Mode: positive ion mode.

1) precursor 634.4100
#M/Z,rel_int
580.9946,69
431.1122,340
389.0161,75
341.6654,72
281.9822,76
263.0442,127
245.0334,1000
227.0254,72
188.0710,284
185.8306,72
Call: Unassigned. RT 1.2 min.

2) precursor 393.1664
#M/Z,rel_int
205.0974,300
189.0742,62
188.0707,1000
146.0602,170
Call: No confident match or formula. RT 1.2 min.

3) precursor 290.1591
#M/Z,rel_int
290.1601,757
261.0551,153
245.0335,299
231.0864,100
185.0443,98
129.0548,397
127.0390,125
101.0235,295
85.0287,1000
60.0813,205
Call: Fragments are those of a acylcarnitine. Mass fits CAR 6:1;O2, C13H23NO6, as [M+H]+. RT 1.2 min.
Peak assignments: 60.0813: C3H10N+ | 85.0287: C4H5O2+ | 101.0235: C4H5O3+ | 127.0390: C6H7O3+ | 129.0548: C6H9O3+ | 231.0864: C10H15O6+ loss of C3H9N | 290.1601: C13H24NO6+ (precursor)

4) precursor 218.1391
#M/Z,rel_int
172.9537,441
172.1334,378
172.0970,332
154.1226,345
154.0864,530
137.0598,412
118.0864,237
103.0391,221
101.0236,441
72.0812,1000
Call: Ion formula C10H20NO4+; adduct and structure open. Class: Carboxylic acids and derivatives. Estimated probability 1.00. RT 1.2 min.
Peak assignments: 72.0812: C4H10N+ | 101.0236: C4H5O3+ | 103.0391: C4H7O3+ | 118.0864: C5H12NO2+ | 137.0598: C8H9O2+ loss of C2H11NO2 | 154.0864: C8H12NO2+ loss of C2H8O2 | 154.1226: C9H16NO+ loss of CH2O2 + H2O | 172.0970: C8H14NO3+ loss of C2H6O | 172.1334: C9H18NO2+ loss of CH2O2

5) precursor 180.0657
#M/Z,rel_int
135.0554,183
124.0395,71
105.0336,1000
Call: Ion formula C9H10NO3+; adduct and structure open. Class: Benzene and substituted derivatives. Estimated probability 1.00. RT 1.2 min.
Peak assignments: 105.0336: C7H5O+ loss of C2H5NO2 | 124.0395: C6H6NO2+ loss of C3H4O

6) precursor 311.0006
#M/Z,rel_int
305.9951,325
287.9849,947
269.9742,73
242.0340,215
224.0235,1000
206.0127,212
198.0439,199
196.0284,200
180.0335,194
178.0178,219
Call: No confident match or formula. RT 1.3 min.

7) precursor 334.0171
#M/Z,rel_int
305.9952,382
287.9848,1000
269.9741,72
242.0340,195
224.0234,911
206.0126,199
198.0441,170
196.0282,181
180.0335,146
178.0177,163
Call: Unassigned. RT 1.3 min.

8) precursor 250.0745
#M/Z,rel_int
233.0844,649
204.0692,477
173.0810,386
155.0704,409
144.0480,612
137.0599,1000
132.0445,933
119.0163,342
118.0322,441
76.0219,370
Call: Ion C9H16NO5S+, likely [M+H]+ of C9H15NO5S; structure open. Class: Carboxylic acids and derivatives. Estimated probability 0.96. RT 1.3 min.
Peak assignments: 76.0219: C2H6NS+ | 118.0322: C4H8NOS+ | 119.0163: C4H7O2S+ | 132.0445: C8H6NO+ | 137.0599: C8H9O2+ | 144.0480: C6H10NOS+ | 155.0704: C8H11O3+ loss of CH5NO2S | 173.0810: C8H13O4+ loss of CH3NOS | 204.0692: C8H14NO3S+ loss of CH2O2
Possible structures for C9H15NO5S [M+H]+ (probability): 3-[(2R)-2-acetamido-2-carboxyethyl]sulfanylbutanoic acid, CC(=O)NC(CSC(C)CC(=O)O)C(=O)O (35%) | CC(=O)NC(CSCC(C)C(=O)O)C(=O)O (11%) | other (54%)

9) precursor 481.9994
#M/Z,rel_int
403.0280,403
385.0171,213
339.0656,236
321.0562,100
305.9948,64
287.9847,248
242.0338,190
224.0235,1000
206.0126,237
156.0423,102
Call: No confident match or formula. RT 1.3 min.

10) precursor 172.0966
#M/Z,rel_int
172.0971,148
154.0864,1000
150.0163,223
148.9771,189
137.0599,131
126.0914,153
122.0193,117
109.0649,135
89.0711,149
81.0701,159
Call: Ion formula C8H14NO3+; adduct and structure open. Possibly formed in the source. Estimated probability 1.00. RT 1.3 min.
Peak assignments: 81.0701: C6H9+ loss of C2H5NO3 | 109.0649: C7H9O+ loss of CH5NO2 | 126.0914: C7H12NO+ loss of CH2O2 | 137.0599: C8H9O2+ loss of H2O + NH3 | 154.0864: C8H12NO2+ loss of H2O | 172.0971: C8H14NO3+ (precursor)

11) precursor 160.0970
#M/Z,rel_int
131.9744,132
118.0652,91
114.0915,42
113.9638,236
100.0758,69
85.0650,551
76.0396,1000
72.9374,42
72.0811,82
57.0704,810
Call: Ion C7H14NO3+, likely [M+H]+ of C7H13NO3; structure open. Class: Carboxylic acids and derivatives. Estimated probability 0.99. RT 1.3 min.
Peak assignments: 57.0704: C4H9+ | 72.0811: C4H10N+ loss of C3H4O3 | 76.0396: C2H6NO2+ loss of C5H8O | 85.0650: C5H9O+ loss of C2H5NO2 | 100.0758: C5H10NO+ loss of C2H4O2 | 114.0915: C6H12NO+ loss of CH2O2
Possible structures for C7H13NO3 [M+H]+ (probability): Gly-C5:0, CCCCC(=O)NCC(=O)O (30%) | Isovalerylglycine, CC(C)CC(=O)NCC(=O)O (15%) | 2-methylbutyrylglycine, CCC(C)C(=O)NCC(=O)O (5%) | other (50%)

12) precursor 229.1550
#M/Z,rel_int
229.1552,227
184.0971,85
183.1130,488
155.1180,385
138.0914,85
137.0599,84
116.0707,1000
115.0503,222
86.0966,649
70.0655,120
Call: Ion C11H21N2O3+, likely [M+H]+ of C11H20N2O3; structure open. Class: Carboxylic acids and derivatives. Estimated probability 0.90. RT 1.3 min.
Peak assignments: 70.0655: C4H8N+ | 86.0966: C5H12N+ | 115.0503: C4H7N2O2+ | 116.0707: C5H10NO2+ | 137.0599: C8H9O2+ loss of C3H12N2O | 138.0914: C8H12NO+ loss of C3H9NO2 | 155.1180: C8H15N2O+ loss of C3H6O2 | 183.1130: C9H15N2O2+ loss of C2H6O | 184.0971: C9H14NO3+ loss of C2H7N | 229.1552: C11H21N2O3+ (precursor)

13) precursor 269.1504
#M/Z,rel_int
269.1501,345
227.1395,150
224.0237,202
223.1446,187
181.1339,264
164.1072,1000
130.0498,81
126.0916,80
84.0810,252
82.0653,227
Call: Ion C13H21N2O4+, likely [M+H]+ of C13H20N2O4; structure open. Class: Carboxylic acids and derivatives. Estimated probability 0.93. RT 1.4 min.
Peak assignments: 82.0653: C5H8N+ | 84.0810: C5H10N+ | 126.0916: C7H12NO+ | 130.0498: C5H8NO3+ | 164.1072: C10H14NO+ | 181.1339: C10H17N2O+ loss of C3H4O3 | 223.1446: C12H19N2O2+ loss of CH2O2 | 227.1395: C11H19N2O3+ loss of C2H2O | 269.1501: C13H21N2O4+ (precursor)
Possible structures for C13H20N2O4 [M+H]+ (probability): C#CCCC(=O)NCCCCC(NC(C)=O)C(=O)O (in silico) (13%) | CC(=O)NC(CCCCNCc1ccco1)C(=O)O (13%) | other (74%)

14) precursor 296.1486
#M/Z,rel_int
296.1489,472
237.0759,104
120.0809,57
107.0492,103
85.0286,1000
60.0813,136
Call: Ion formula C15H22NO5+; adduct and structure open. Class: Fatty Acyls. Estimated probability 1.00. RT 1.4 min.
Peak assignments: 60.0813: C3H10N+ | 85.0286: C4H5O2+ | 107.0492: C7H7O+ | 120.0809: C8H10N+ | 237.0759: C12H13O5+ loss of C3H9N | 296.1489: C15H22NO5+ (precursor)
Possible structures for C15H21NO5 [M+H]+ (probability): 4-hydroxyphenylacetoylcarnitine, C[N+](C)(C)CC(CC(=O)[O-])OC(=O)Cc1ccc(O)cc1 (28%) | C[N+](C)(C)CC(CC(=O)[O-])OC(=O)Cc1cccc(O)c1 (in silico) (3%) | other (69%)

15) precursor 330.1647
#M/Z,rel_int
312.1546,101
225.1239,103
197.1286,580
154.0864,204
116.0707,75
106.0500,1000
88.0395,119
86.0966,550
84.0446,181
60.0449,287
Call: Ion formula C14H24N3O6+; adduct and structure open. Class: Carboxylic acids and derivatives. Estimated probability 1.00. RT 1.4 min.
Peak assignments: 60.0449: C2H6NO+ | 84.0446: C4H6NO+ | 86.0966: C5H12N+ | 88.0395: C3H6NO2+ | 106.0500: C3H8NO3+ | 116.0707: C5H10NO2+ | 154.0864: C8H12NO2+ | 197.1286: C10H17N2O2+ | 225.1239: C11H17N2O3+ | 312.1546: C14H22N3O5+ loss of H2O
Possible structures (probability): Glu-Leu-Ser, CC(C)CC(NC(=O)C(N)CCC(=O)O)C(=O)NC(CO)C(=O)O as [M+H-H2O]+ (12%) | CC(C)CC(NC(=O)C1CCC(=O)N1)C(=O)NC(CO)C(=O)O as [M+H]+ (in silico) (7%) | Glu-Ile-Ser, CCC(C)C(NC(=O)C(N)CCC(=O)O)C(=O)NC(CO)C(=O)O as [M+H-H2O]+ (4%) | other (77%)

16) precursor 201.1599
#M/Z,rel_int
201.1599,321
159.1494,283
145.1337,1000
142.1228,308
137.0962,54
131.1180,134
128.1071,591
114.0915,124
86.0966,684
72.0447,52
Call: Level 2: C10H20N2O2 | [M+H]+ | C(CCCNC(C)=O)CNC(=O)CC. RT 1.4 min.
Peak assignments: 72.0447: C3H6NO+ | 86.0966: C5H12N+ | 114.0915: C6H12NO+ loss of C4H9NO | 128.1071: C7H14NO+ loss of C3H7NO | 131.1180: C6H15N2O+ loss of C4H6O | 142.1228: C8H16NO+ loss of C2H5NO | 145.1337: C7H17N2O+ loss of C3H4O | 159.1494: C8H19N2O+ loss of C2H2O | 201.1599: C10H21N2O2+ (precursor)

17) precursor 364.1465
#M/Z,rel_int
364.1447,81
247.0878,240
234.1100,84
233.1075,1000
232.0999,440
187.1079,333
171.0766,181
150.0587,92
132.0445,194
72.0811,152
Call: Ion C24H18N3O+, likely [M+H]+ of C24H17N3O; structure open. Class: Indoles and derivatives. Estimated probability 0.93. RT 1.4 min.
Peak assignments: 132.0445: C8H6NO+ | 232.0999: C16H12N2+• | 233.1075: C16H13N2+ | 247.0878: C16H11N2O+ | 364.1447: C24H18N3O+ (precursor)

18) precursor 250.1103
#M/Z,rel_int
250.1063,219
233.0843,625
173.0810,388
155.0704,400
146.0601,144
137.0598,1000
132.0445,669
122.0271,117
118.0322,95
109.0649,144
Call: Tentative composition C10H20NO4S+. Estimated probability 0.81. RT 1.4 min.
Peak assignments: 109.0649: C7H9O+ | 118.0322: C4H8NOS+ | 122.0271: C3H8NO2S+ | 132.0445: C8H6NO+ | 137.0598: C8H9O2+ | 146.0601: C9H8NO+ | 155.0704: C8H11O3+ loss of C2H9NOS | 173.0810: C8H13O4+ loss of C2H7NS | 233.0843: C10H17O4S+ loss of NH3

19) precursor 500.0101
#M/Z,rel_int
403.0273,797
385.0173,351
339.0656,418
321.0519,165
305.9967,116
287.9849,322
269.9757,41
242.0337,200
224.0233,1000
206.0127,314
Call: Unassigned. RT 1.5 min.

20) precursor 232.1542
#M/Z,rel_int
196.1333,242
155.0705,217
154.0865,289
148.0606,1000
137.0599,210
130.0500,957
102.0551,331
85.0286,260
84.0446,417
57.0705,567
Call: Ion formula C11H22NO4+; adduct and structure open. Class: Carboxylic acids and derivatives. Estimated probability 0.99. RT 1.5 min.
Peak assignments: 57.0705: C4H9+ | 84.0446: C4H6NO+ | 85.0286: C4H5O2+ | 102.0551: C4H8NO2+ | 130.0500: C5H8NO3+ | 137.0599: C8H9O2+ loss of C3H13NO2 | 148.0606: C5H10NO4+ loss of C6H12 | 154.0865: C8H12NO2+ loss of C3H10O2 | 155.0705: C8H11O3+ loss of C3H11NO | 196.1333: C11H18NO2+ loss of 2 H2O

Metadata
Organism: Homo sapiens
Mass spectrometer: Q Exactive
Preparation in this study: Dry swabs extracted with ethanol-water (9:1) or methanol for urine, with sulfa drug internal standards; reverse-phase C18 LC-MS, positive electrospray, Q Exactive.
Sample metadata: clinical group: healthy; material: urine; method: C18 positive ESI, Q Exactive; extract: methanol
Dataset: Amerindians UrbanizationGradient
Keywords: feces, urine, skin, urban
MassIVE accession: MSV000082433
